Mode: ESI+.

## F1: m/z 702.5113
Tall (above 30% of base peak)	184.075 [C5H15NO4P+]
Medium (5-30%)	125.001 [C2H6O4P+],185.077,699.471,702.509 [precursor]
Short (below 5%)	117.095
-> [M+H]+ of PC 30:2, C38H72NO8P (rule-based lipid annotation). It comes off at 558 s.

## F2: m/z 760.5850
Tall (above 30% of base peak)	184.075 [C5H15NO4P+],760.586 [precursor]
Short (below 5%)	185.078
-> Likely formula C42H82NO8P ([M+H]+, ion C42H83NO8P+). Likely class: Glycerophospholipids. It comes off at 560 s.

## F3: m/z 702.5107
Tall (above 30% of base peak)	184.076,702.506 [precursor]
Medium (5-30%)	125.006
Short (below 5%)	185.083 [C9H13O4+],699.490
-> Fragments are those of a phosphatidylcholine. Mass fits PC 30:2, C38H72NO8P, as [M+H]+. It comes off at 560 s.

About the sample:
Sample origin: Mus musculus
Instrument: Bruker impact HD (Q-TOF)
Preparation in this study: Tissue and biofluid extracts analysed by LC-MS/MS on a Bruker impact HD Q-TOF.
Sample: material: fetal brain; time: embryonic day 17.5; treatment: saline (vehicle control)
Dataset: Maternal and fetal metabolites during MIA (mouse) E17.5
